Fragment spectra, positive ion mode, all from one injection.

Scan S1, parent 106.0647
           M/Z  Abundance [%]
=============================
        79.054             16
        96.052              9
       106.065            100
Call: Ion formula C7H8N+; adduct and structure open. May be an in-source fragment. Elutes at 3.5 min.

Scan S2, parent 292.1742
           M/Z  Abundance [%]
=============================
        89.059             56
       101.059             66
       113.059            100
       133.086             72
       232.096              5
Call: Best ion formula, uncertain: C13H26NO6+. Elutes at 3.6 min.

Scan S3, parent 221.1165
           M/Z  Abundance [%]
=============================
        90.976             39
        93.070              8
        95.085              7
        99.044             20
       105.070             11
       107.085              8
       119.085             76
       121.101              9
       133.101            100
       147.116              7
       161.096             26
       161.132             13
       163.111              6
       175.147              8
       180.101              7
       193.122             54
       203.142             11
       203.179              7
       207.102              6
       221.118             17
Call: Ion formula C13H17O3+; adduct and structure open. Elutes at 3.6 min.

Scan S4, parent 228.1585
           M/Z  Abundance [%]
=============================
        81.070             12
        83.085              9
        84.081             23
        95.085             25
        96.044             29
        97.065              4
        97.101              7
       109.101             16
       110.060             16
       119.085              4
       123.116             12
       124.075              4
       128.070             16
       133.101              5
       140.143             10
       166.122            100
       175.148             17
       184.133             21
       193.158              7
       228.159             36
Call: Fragment formulas: 166.122 C10H16NO+, 96.044 C5H6NO+, 95.085 C7H11+. C12H22NO3+; most likely C12H21NO3 as [M+H]+. No structure assigned. Elutes at 3.7 min.

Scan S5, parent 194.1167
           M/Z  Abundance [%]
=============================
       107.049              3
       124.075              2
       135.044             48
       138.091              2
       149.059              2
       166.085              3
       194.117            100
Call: Ion formula C11H16NO2+; adduct and structure open. Elutes at 3.7 min.

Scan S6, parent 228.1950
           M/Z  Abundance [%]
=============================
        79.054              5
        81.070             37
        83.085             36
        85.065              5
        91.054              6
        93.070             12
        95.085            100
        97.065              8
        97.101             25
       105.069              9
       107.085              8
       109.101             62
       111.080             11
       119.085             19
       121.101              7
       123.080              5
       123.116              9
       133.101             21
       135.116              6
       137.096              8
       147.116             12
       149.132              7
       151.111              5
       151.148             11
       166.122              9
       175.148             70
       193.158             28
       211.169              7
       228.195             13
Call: Ion formula C13H26NO2+; adduct and structure open. Class: Fatty Acyls. Elutes at 3.7 min.

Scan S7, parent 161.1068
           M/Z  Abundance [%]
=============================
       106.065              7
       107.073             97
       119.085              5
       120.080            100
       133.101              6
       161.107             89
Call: Fragment formulas: 120.080 C8H10N+, 106.065 C7H8N+. Ion formula C10H13N2+; adduct and structure open. Class: Organonitrogen compounds. Elutes at 3.7 min.

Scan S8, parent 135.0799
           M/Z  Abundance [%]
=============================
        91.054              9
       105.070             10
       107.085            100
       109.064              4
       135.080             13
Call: Ion formula C9H11O+; adduct and structure open. Class: Benzene and substituted derivatives. Elutes at 3.7 min.

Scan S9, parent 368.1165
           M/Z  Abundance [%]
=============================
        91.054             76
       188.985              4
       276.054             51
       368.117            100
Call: C19H24Cl2NO2+; most likely C19H24Cl2NO2 as [M]+. No structure assigned. Class: Benzene and substituted derivatives. Elutes at 3.8 min.
Chance of each structure for C19H24Cl2NO2 [M]+: C[N+](C)(CCOCCOc1ccc(Cl)cc1Cl)Cc1ccccc1 (in silico) (22%); none of these (78%)

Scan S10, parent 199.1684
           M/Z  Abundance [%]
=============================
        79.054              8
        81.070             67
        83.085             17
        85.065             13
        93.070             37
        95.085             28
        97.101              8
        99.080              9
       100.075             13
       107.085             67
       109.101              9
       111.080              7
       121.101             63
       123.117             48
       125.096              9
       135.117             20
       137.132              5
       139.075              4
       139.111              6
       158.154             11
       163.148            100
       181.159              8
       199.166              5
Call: C12H23O2+; most likely C12H22O2 as [M+H]+. No structure assigned. Elutes at 3.9 min.

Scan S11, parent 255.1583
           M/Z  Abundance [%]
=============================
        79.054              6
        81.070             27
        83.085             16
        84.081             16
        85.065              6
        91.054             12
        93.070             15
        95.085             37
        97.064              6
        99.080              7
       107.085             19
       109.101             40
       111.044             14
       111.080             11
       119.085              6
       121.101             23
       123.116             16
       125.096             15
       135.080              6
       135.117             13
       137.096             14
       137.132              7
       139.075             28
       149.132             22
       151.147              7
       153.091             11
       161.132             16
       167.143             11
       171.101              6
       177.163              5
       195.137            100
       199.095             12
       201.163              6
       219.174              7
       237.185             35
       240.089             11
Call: Formula only (level 4): ion C14H23O4+; adduct uncertain. Elutes at 3.9 min.

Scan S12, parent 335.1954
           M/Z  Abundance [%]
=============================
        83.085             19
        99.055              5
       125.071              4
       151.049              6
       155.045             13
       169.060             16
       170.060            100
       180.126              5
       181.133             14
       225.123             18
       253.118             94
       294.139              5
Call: C18H27N2O4+; most likely C18H26N2O4 as [M+H]+. No structure assigned. Elutes at 4.0 min.

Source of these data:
Organism or sample type: Homo sapiens
Mass spectrometer: Q Exactive
Study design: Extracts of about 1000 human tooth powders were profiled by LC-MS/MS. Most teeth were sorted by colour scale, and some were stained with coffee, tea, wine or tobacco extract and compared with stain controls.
Material: tooth powder
Method: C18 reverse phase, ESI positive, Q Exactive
Clinical group: no disease reported
Extract: methanol-water (1:1)
Project: phase2 1000 teeth
Keywords: Teeth, Stains
Accession: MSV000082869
